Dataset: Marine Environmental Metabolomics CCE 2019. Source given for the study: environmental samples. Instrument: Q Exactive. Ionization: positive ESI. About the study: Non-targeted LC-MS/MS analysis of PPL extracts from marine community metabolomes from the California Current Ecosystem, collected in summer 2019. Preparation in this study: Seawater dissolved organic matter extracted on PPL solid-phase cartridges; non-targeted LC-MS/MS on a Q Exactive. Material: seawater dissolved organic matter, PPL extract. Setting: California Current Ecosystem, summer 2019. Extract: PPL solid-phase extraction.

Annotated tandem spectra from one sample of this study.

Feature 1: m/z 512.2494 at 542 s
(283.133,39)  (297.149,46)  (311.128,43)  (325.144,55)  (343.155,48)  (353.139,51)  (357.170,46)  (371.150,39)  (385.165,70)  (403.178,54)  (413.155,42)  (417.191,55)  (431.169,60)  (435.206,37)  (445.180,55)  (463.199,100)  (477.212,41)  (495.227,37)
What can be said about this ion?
Composition C25H38NO10+; not identified further. Confidence 1.00.
Peak assignments: 477.212 = C25H33O9+ (H2O + NH3 lost); 463.199 = C24H31O9+ (CH7NO lost); 417.191 = C23H29O7+ (C2H9NO3 lost); 385.165 = C22H25O6+

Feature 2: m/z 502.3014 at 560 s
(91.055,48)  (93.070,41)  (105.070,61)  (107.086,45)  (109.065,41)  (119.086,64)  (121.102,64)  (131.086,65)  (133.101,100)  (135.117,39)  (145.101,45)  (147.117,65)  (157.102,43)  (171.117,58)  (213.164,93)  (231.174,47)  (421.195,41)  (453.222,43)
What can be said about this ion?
Composition C25H44NO9+; not identified further. Confidence 0.97.
Peak assignments: 231.174 = C16H23O+; 213.164 = C16H21+; 171.117 = C13H15+; 157.102 = C12H13+; 147.117 = C11H15+; 145.101 = C11H13+; 135.117 = C10H15+; 133.101 = C10H13+; 131.086 = C10H11+; 121.102 = C9H13+; 119.086 = C9H11+; 109.065 = C7H9O+; 107.086 = C8H11+; 105.070 = C8H9+; 93.070 = C7H9+; 91.055 = C7H7+

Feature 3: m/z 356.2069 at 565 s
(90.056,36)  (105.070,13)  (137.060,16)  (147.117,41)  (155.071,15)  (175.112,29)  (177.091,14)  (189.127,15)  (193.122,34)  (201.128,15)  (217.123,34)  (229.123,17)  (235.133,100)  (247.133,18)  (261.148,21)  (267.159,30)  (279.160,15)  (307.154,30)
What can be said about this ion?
Composition C18H30NO6+; not identified further. Confidence 0.92.
Peak assignments: 307.154 = C17H23O5+ (CH7NO lost); 279.160 = C16H23O4+ (C2H7NO2 lost); 267.159 = C15H23O4+ (C3H7NO2 lost); 261.148 = C16H21O3+ (C2H9NO3 lost); 247.133 = C15H19O3+; 235.133 = C14H19O3+; 229.123 = C15H17O2+; 193.122 = C12H17O2+; 189.127 = C13H17O+; 177.091 = C11H13O2+; 175.112 = C12H15O+; 155.071 = C8H11O3+; 147.117 = C11H15+; 137.060 = C8H9O2+; 105.070 = C8H9+

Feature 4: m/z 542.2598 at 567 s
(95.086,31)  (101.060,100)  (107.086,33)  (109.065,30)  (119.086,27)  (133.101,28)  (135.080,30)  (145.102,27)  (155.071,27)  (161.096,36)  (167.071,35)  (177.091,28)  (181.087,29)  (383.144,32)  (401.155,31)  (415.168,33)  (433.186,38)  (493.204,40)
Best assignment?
Composition C26H40NO11+; not identified further. Confidence 0.99.
Peak assignments: 433.186 = C23H29O8+; 181.087 = C10H13O3+; 177.091 = C11H13O2+; 167.071 = C9H11O3+; 161.096 = C11H13O+; 155.071 = C8H11O3+; 145.102 = C11H13+; 135.080 = C9H11O+; 133.101 = C10H13+; 119.086 = C9H11+; 109.065 = C7H9O+; 107.086 = C8H11+; 101.060 = C5H9O2+; 95.086 = C7H11+

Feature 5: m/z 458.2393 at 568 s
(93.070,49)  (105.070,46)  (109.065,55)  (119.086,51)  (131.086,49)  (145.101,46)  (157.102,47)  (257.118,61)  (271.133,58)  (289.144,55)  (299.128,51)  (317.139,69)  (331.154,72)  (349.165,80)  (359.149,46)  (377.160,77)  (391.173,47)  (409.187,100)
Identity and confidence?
C22H36NO9+; most likely C22H32O9 as [M+NH4]+. No structure assigned. Confidence 0.94.
Peak assignments: 409.187 = C21H29O8+ (CH7NO lost); 377.160 = C20H25O7+ (C2H11NO2 lost); 349.165 = C19H25O6+; 331.154 = C19H23O5+; 157.102 = C12H13+; 145.101 = C11H13+; 131.086 = C10H11+; 119.086 = C9H11+; 109.065 = C7H9O+; 105.070 = C8H9+; 93.070 = C7H9+
